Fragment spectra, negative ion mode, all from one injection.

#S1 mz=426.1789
s (above 20% of base peak): 426.178 [C21H24N5O5- (precursor)] 383.172 [C20H23N4O4- (loss of HNCO)] 340.167 [C19H22N3O3- (loss of C2H2N2O2)] 171.093 [C11H11N2-]. m (5-20%): 341.170 296.176 [C18H22N3O-] 269.165 [C17H21N2O-] 152.046 [C6H6N3O2-] 126.031 [C4H4N3O2-] 124.077 [C7H10NO-] 65.998 [C3NO-]. w (below 5%): 384.178 258.111 215.105 215.083 [C12H11N2O2-] 173.108 [C11H13N2-] 109.041 [C5H5N2O-] 83.025 [C3H3N2O-].
Assignment: C21H24N5O5-; most likely C21H25N5O5 as [M-H]-. No structure assigned. Retention time: 431 s. CE 30.

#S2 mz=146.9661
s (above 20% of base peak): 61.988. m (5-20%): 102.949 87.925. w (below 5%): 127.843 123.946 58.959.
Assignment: No annotation. Retention time: 443 s. CE 30.

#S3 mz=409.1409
s (above 20% of base peak): 204.067 [C11H10NO3-]. m (5-20%): 186.056 [C11H8NO2-] 158.061 [C10H8NO-]. w (below 5%): 116.051.
Assignment: The ion is C22H21N2O6-. Class: Indoles and derivatives. Retention time: 448 s. CE 30.

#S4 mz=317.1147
s (above 20% of base peak): 317.114 [C16H17N2O5- (precursor)] 273.124 [C15H17N2O3- (loss of CO2)] 255.113 [C15H15N2O2- (loss of CH2O3)] 138.056 [C7H8NO2-] 136.077 [C8H10NO-] 136.040 [C7H6NO2-] 124.077 [C7H10NO-]. m (5-20%): 287.130 269.119 262.187 257.168 240.091 [C14H12N2O2-•] 230.120 [C14H16NO2- (loss of C2HNO3)] 201.079 [C12H11NO2-•] 149.049 148.077 [C9H10NO-] 134.061 [C8H8NO-] 122.061 [C7H8NO-].
Assignment: C16H17N2O5-; most likely C16H18N2O5 as [M-H]-. No structure assigned. Retention time: 454 s. CE 30.
Chance of each structure for C16H18N2O5 [M-H]-: C=CC1=C(C)C(=O)NC1(O)C=C1NC(=O)C(CCC(=O)O)=C1C 16%; C=CC1=C(C)C(O)(C=C2NC(=O)C(CCC(=O)O)=C2C)NC1=O 11%; C=CC1=C(C)C(=CC2(O)NC(=O)C(CCC(=O)O)=C2C)NC1=O 5%; not listed 68%

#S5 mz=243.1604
s (above 20% of base peak): 243.160 [C13H23O4- (precursor)]. m (5-20%): 197.155 [C12H21O2- (loss of CH2O2)]. w (below 5%): 197.907 183.139 [C11H19O2- (loss of C2H4O2)] 61.988.
Assignment: The ion is C13H23O4-. Retention time: 455 s. CE 30.

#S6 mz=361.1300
s (above 20% of base peak): 361.129 [C19H21O7- (precursor)] 271.098 [C16H15O4- (loss of C3H6O3)]. m (5-20%): 343.118 [C19H19O6- (loss of H2O)] 331.119 [C18H19O6- (loss of CH2O)] 315.219 301.108 [C17H17O5- (loss of C2H4O2)] 283.098 [C17H15O4- (loss of C2H6O3)] 179.071 [C10H11O3-] 121.029 [C7H5O2-]. w (below 5%): 289.204 273.113 [C16H17O4- (loss of C3H4O3)] 272.002 255.156 211.135 201.113 135.045 [C8H7O2-] 122.037 [C7H6O2-•] 59.014 [C2H3O2-].
Assignment: The ion is C19H21O7-. Retention time: 456 s. CE 30.

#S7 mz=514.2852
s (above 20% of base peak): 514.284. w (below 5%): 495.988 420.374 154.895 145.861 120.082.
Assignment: No annotation. Retention time: 464 s. CE 30.

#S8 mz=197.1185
s (above 20% of base peak): 59.014 [C2H3O2-]. m (5-20%): 197.118 [C11H17O3- (precursor)] 162.839 140.951. w (below 5%): 160.842 153.092 152.951 141.951 96.961.
Assignment: The ion is C11H17O3-. Possibly formed in the source. Retention time: 475 s. CE 30.

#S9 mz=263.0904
s (above 20% of base peak): 263.090 [C12H16NaO5- (precursor)] 245.079 [C12H14NaO4- (loss of H2O)] 203.069 [C10H12NaO3- (loss of C2H4O2)]. m (5-20%): 177.090 [C9H14NaO2- (loss of C3H2O3)]. w (below 5%): 246.083 233.969 219.101 [C11H16NaO3- (loss of CO2)] 204.072 181.086 [C10H13O3- (loss of C2H3NaO2)] 138.866 137.097 114.844 59.014 52.958.
Assignment: C12H16NaO5-; most likely C12H18O5 as [M+Na-2H]-. No structure assigned. This ion alone may not settle the call. Retention time: 477 s. CE 30.

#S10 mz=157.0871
s (above 20% of base peak): 157.087 [C8H13O3- (precursor)] 111.081 [C7H11O- (loss of CH2O2)]. m (5-20%): 89.024 [C3H5O3- (loss of C5H8)]. w (below 5%): 127.074.
Assignment: The ion is C8H13O3-. Retention time: 487 s. CE 30.

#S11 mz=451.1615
s (above 20% of base peak): 451.161 [C22H27O10- (precursor)] 403.139 [C21H23O8- (loss of CH4O2)] 225.077 [C11H13O5-] 211.061 [C10H11O5-] 195.066 [C10H11O4-] 181.051 [C9H9O4-] 180.043 [C9H8O4-•] 165.019 [C8H5O4-] 68.021. m (5-20%): 224.068 216.953 210.054 [C10H10O5-•] 192.103 179.035 [C9H7O4-] 166.027 [C8H6O4-•] 151.040 [C8H7O3-] 68.026 68.016.
Assignment: The ion is C22H27O10-. Retention time: 488 s. CE 30.

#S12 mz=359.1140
s (above 20% of base peak): 193.051 [C10H9O4-]. m (5-20%): 178.027 [C9H6O4-•] 149.061 [C9H9O2-] 134.037 [C8H6O2-•]. w (below 5%): 359.116 [C19H19O7- (precursor)] 194.054.
Assignment: C19H19O7-; most likely C19H20O7 as [M-H]-. No structure assigned. Retention time: 492 s. CE 30.

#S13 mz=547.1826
s (above 20% of base peak): 547.181 [C27H31O12- (precursor)] 173.046 [C7H9O5-] 93.035 [C6H5O-]. m (5-20%): 193.051 [C10H9O4-]. w (below 5%): 155.035 [C7H7O4-] 137.024 134.037 111.045 87.009 67.019 61.989.
Assignment: C27H31O12-; most likely C27H32O12 as [M-H]-. No structure assigned. Retention time: 492 s. CE 30.

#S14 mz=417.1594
s (above 20% of base peak): 417.159 [C19H29O8S- (precursor)] 80.965 [HO3S-]. m (5-20%): 337.202 [C19H29O5- (loss of SO3)] 179.108 [C11H15O2-] 177.092 [C11H13O2-] 157.087 [C8H13O3-] 150.069 [C9H10O2-•] 79.957. w (below 5%): 317.176 291.102 273.186 163.077 [C10H11O2-] 162.069 [C10H10O2-•] 125.046 96.960 [HO4S-].
Assignment: C19H29O8S-; most likely C19H30O8S as [M-H]-. No structure assigned. Retention time: 505 s. CE 30.

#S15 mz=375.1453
s (above 20% of base peak): 375.145 [C20H23O7- (precursor)]. m (5-20%): 357.134 [C20H21O6- (loss of H2O)] 331.155 [C19H23O5- (loss of CO2)] 316.131 [C18H20O5-•] 271.097 [C16H15O4-] 239.092 [C12H15O5-] 219.066 [C12H11O4-] 180.079 [C10H12O3-•] 121.029 [C7H5O2-]. w (below 5%): 343.119 [C19H19O6- (loss of CH4O)] 313.108 [C18H17O5- (loss of C2H6O2)] 301.108 [C17H17O5- (loss of C3H6O2)] 204.043 [C11H8O4-•] 193.087 [C11H13O3-] 179.071 [C10H11O3-] 165.056 [C9H9O3-] 135.045 [C8H7O2-] 122.037 [C7H6O2-•].
Assignment: The ion is C20H23O7-. Retention time: 507 s. CE 30.

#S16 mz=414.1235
s (above 20% of base peak): 414.122 [C18H24NO8S- (precursor)] 124.007 [C2H6NO3S-] 79.957. w (below 5%): 399.099 384.077 [C16H18NO8S- (loss of C2H6)] 360.051 356.081 328.087 204.033 [C7H10NO4S-] 149.987 114.056.
Assignment: C18H24NO8S-; most likely C18H25NO8S as [M-H]-. No structure assigned. Retention time: 512 s. CE 30.

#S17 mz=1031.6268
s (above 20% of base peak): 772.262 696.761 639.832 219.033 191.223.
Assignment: Unknown. Retention time: 516 s. CE 30.

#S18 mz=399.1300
s (above 20% of base peak): 399.129 [C18H23O10- (precursor)] 209.045 [C10H9O5-] 121.029 [C7H5O2-]. m (5-20%): 355.104 [C16H19O9- (loss of C2H4O)] 297.099 [C14H17O7-]. w (below 5%): 368.006 341.124 253.071 165.019 [C8H5O4-].
Assignment: C18H23O10-; most likely C18H24O10 as [M-H]-. No structure assigned. Class: Benzene and substituted derivatives. Retention time: 517 s. CE 30.
Chance of each structure for C18H24O10 [M-H]-: O=C(O)COCCOCCOCCOC(=O)c1ccc(C(=O)OCCO)cc1 (in silico) 17%; not listed 83%

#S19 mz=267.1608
s (above 20% of base peak): 267.160 [C15H23O4- (precursor)]. m (5-20%): 152.084 [C9H12O2-•] 115.076 [C6H11O2-]. w (below 5%): 252.138 249.150 [C15H21O3- (loss of H2O)] 208.149 205.159 [C14H21O- (loss of CH2O3)] 153.092 [C9H13O2-] 96.960 61.983.
Assignment: C15H23O4-; most likely C15H24O4 as [M-H]-. No structure assigned. Class: Prenol lipids. Retention time: 518 s. CE 30.
Chance of each structure for C15H24O4 [M-H]-: CC1=CC(=O)CC(C)(C)C1(O)CCC(C)CC(=O)O 43%; not listed 57%

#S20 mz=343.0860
s (above 20% of base peak): 343.086 [C15H19O7S- (precursor)] 229.018 [C9H9O5S-] 79.957. m (5-20%): 229.144 219.139 [C14H19O2-] 151.040 [C8H7O3-] 149.061 [C9H9O2-]. w (below 5%): 325.202 228.996 211.134 [C12H19O3-] 209.118 [C12H17O3-] 171.102 [C9H15O3-] 165.056 [C9H9O3-] 148.054 136.016 112.025 80.965 [HO3S-] 59.014 [C2H3O2-].
Assignment: C15H19O7S-; most likely C15H20O7S as [M-H]-. No structure assigned. Retention time: 519 s. CE 30.
Chance of each structure for C15H20O7S [M-H]-: gamma-CEHC sulfate, Cc1c(OS(=O)(=O)O)cc2c(c1C)OC(C)(CCC(=O)O)CC2 21%; not listed 79%

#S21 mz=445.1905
s (above 20% of base peak): 445.190 [C21H33O8S- (precursor)] 96.960 [HO4S-]. m (5-20%): 383.193. w (below 5%): 399.186 [C20H31O6S- (loss of CH2O2)] 301.210 275.318 121.030 [C7H5O2-] 91.117 69.075.
Assignment: The ion is C21H33O8S-. Retention time: 528 s. CE 30.

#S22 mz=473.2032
s (above 20% of base peak): 473.203 [C22H33O11- (precursor)] 121.029 [C7H5O2-]. m (5-20%): 67.974. w (below 5%): 122.033 105.055 59.014 [C2H3O2-].
Assignment: Best ion formula, uncertain: C22H33O11-. Retention time: 529 s. CE 30.
Chance of each structure for C22H34O11 [M-H]-: O=C(O)c1ccc(C(=O)OCCOCCOCCOCCOCCOCCOCCO)cc1 (in silico) 8%; O=C(O)c1ccccc1C(=O)OCCOCCOCCOCCOCCOCCOCCO (in silico) 3%; O=C(O)c1cccc(C(=O)OCCOCCOCCOCCOCCOCCOCCO)c1 (in silico) 3%; not listed 86%

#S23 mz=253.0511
s (above 20% of base peak): 253.050 [C15H9O4- (precursor)]. w (below 5%): 225.056 [C14H9O3- (loss of CO)] 224.048 [C14H8O3-•] 209.061 [C14H9O2- (loss of CO2)] 103.920 79.957.
Assignment: C15H9O4-; most likely C15H10O4 as [M-H]-. No structure assigned. Retention time: 546 s. CE 30.
Chance of each structure for C15H10O4 [M-H]-: Daidzein, O=c1c(-c2ccc(O)cc2)coc2cc(O)ccc12 17%; rubiadin, Cc1c(O)cc2c(c1O)C(=O)c1ccccc1C2=O 8%; 1,3-dihydroxy-6-methylanthracene-9,10-dione, Cc1ccc2c(c1)C(=O)c1cc(O)cc(O)c1C2=O 3%; 2,4-dihydroxy-1-methylanthracene-9,10-dione, Cc1c(O)cc(O)c2c1C(=O)c1ccccc1C2=O 3%; not listed 69%

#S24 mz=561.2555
s (above 20% of base peak): 561.255 [C26H41O13- (precursor)] 121.029 [C7H5O2-]. w (below 5%): 105.056 61.030 59.014 [C2H3O2-].
Assignment: Level 4: C26H41O13-. Retention time: 551 s. CE 30.

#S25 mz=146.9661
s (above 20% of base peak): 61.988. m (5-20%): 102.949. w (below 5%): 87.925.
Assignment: No confident match or formula. Retention time: 552 s. CE 30.

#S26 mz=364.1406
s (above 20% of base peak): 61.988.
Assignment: The ion is C18H22NO7-. Retention time: 558 s. CE 30.

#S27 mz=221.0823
s (above 20% of base peak): 177.093 [C11H13O2- (loss of CO2)] 133.102 [C10H13- (loss of C2O4)]. m (5-20%): 217.846 138.891 99.926.
Assignment: C12H13O4-; most likely C12H14O4 as [M-H]-. No structure assigned. Class: Benzene and substituted derivatives. Retention time: 565 s. CE 30.
Chance of each structure for C12H14O4 [M-H]-: Cc1c(C)c(C(=O)O)c(C)c(C)c1C(=O)O 14%; not listed 86%

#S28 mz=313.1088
s (above 20% of base peak): 313.108 [C18H17O5- (precursor)] 83.014 [C4H3O2-]. m (5-20%): 191.072 [C11H11O3-] 121.029 [C7H5O2-] 107.050 [C7H7O-] 93.035 [C6H5O-]. w (below 5%): 269.049 147.082 [C10H11O-] 133.149 109.029 [C6H5O2-].
Assignment: The ion is C18H17O5-. Class: Furanoid lignans. Retention time: 580 s. CE 30.

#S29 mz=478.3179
s (above 20% of base peak): 478.317 [C27H44NO6- (precursor)]. m (5-20%): 406.297 [C24H40NO4- (loss of C3H4O2)] 88.040 [C3H6NO2-] 71.014 [C3H3O2-] 67.968. w (below 5%): 388.285 [C24H38NO3- (loss of C3H6O3)] 157.808 146.831 142.032 75.080 74.073 67.962 62.930.
Assignment: The ion is C27H44NO6-. Class: Steroids and steroid derivatives. Retention time: 593 s. CE 30.

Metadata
Instrument: Thermo Scientific Q Exactive Plus
Repository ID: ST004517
